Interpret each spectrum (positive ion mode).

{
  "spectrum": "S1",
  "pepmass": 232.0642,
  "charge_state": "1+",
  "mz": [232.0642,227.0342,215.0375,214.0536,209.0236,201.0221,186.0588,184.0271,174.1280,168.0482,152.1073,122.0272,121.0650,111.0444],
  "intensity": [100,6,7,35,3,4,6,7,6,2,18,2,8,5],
  "annotation": ["C9H14NO4S+ precursor","","C9H11O4S+ (loss of NH3)","C9H12NO3S+ (loss of H2O)","","C8H9O4S+ (loss of CH5N)","C8H12NO2S+ (loss of CH2O2)","","","C8H10NOS+ (loss of CH2O2 + H2O)","C9H14NO+ (loss of SO3)","C3H8NO2S+ (loss of C6H6O2)","C8H9O+ (loss of CH5NO3S)","C6H7O2+ (loss of C3H7NO2S)"]
}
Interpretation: Ion C9H14NO4S+, likely [M+H]+ of C9H13NO4S; structure open. Estimated probability 0.82. Collision energy 15.

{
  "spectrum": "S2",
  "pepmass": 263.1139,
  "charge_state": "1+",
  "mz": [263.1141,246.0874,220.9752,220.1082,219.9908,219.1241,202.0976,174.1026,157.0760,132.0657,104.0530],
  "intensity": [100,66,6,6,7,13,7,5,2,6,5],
  "annotation": ["C12H15N4O3+ precursor","C12H12N3O3+ (loss of NH3)","","C11H14N3O2+ (loss of HNCO)","","C11H15N4O+ (loss of CO2)","C11H12N3O+ (loss of CH3NO2)","C10H12N3+ (loss of C2H3NO3)","","C5H10NO3+ (loss of C7H5N3)",""]
}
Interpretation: Ion C12H15N4O3+, likely [M+H]+ of C12H14N4O3; structure open. Estimated probability 0.93. Collision energy 20.

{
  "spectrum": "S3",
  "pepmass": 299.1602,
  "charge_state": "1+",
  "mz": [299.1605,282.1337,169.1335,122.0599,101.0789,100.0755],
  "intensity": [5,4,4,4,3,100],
  "annotation": ["C14H23N2O5+ precursor","","","","","C5H10NO+ (loss of C9H13NO4)"]
}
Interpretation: Tentative composition C14H23N2O5+. Estimated probability 0.54. Collision energy 30.

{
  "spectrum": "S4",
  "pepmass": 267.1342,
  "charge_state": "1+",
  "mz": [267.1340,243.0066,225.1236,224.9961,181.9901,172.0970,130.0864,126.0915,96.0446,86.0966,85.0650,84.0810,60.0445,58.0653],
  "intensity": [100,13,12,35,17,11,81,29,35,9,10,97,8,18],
  "annotation": ["C13H19N2O4+ precursor","","C11H17N2O3+ (loss of C2H2O)","","","C8H14NO3+ (loss of C5H5NO)","C6H12NO2+ (loss of C7H7NO2)","C7H12NO+ (loss of C6H7NO3)","C5H6NO+ (loss of C8H13NO3)","C5H12N+ (loss of C8H7NO4)","C5H9O+ (loss of C8H10N2O3)","C5H10N+ (loss of C8H9NO4)","C2H6NO+","C3H8N+"]
}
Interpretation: Composition C13H19N2O4+; not identified further. Estimated probability 0.96. Collision energy 30.
Structure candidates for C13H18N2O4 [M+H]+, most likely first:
  CC(=O)NC(CCCCn1ccc(=O)cc1)C(=O)O (in silico) (12%)
  CC(=O)NC(CCCC[n+]1cccc(O)c1)C(=O)[O-] (in silico) (3%)
  not listed (85%)

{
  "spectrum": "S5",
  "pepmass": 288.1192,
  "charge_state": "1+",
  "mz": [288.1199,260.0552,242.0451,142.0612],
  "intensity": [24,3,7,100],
  "annotation": ["C11H18N3O6+ precursor","","","C5H8N3O2+ (loss of C6H10O4)"]
}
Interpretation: Ion C11H18N3O6+, likely [M+H]+ of C11H17N3O6; structure open. Estimated probability 0.96. Collision energy 10.

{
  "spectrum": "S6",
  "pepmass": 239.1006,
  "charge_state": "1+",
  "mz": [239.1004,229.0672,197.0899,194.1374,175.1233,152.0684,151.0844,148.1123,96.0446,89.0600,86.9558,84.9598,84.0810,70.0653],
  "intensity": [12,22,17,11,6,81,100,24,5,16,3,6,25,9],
  "annotation": ["C9H16N2NaO4+ precursor","","C7H14N2NaO3+ (loss of C2H2O)","","","C6H11NNaO2+ (loss of C3H5NO2)","C6H12N2NaO+ (loss of C3H4O3)","","C5H6NO+ (loss of C4H10NNaO3)","C4H9O2+ (loss of C5H7N2NaO2)","","","C5H10N+ (loss of C4H6NNaO4)","C4H8N+ (loss of C5H8NNaO4)"]
}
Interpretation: Composition C9H16N2NaO4+; not identified further. Possibly formed in the source. Estimated probability 0.99. Collision energy 40.

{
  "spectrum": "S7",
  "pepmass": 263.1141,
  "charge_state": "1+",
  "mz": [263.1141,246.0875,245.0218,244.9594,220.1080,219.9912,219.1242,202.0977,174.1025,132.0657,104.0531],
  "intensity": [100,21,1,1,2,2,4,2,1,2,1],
  "annotation": ["C12H15N4O3+ precursor","C12H12N3O3+ (loss of NH3)","","","C11H14N3O2+ (loss of HNCO)","","C11H15N4O+ (loss of CO2)","C11H12N3O+ (loss of CH3NO2)","","C5H10NO3+ (loss of C7H5N3)",""]
}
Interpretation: Ion C12H15N4O3+, likely [M+H]+ of C12H14N4O3; structure open. Estimated probability 0.94. Collision energy 15.

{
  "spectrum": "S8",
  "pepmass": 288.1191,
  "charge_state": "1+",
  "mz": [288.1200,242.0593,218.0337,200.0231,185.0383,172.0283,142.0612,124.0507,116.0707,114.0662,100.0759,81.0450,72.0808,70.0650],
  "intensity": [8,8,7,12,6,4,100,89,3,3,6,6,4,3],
  "annotation": ["C11H18N3O6+ precursor","","","","","","C5H8N3O2+ (loss of C6H10O4)","C5H6N3O+ (loss of C6H12O5)","","","C5H10NO+ (loss of C6H8N2O5)","C4H5N2+","",""]
}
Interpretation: Ion C11H18N3O6+, likely [M+H]+ of C11H17N3O6; structure open. Estimated probability 0.94. Collision energy 30.

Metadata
Source given for the study: Homo sapiens
Dataset: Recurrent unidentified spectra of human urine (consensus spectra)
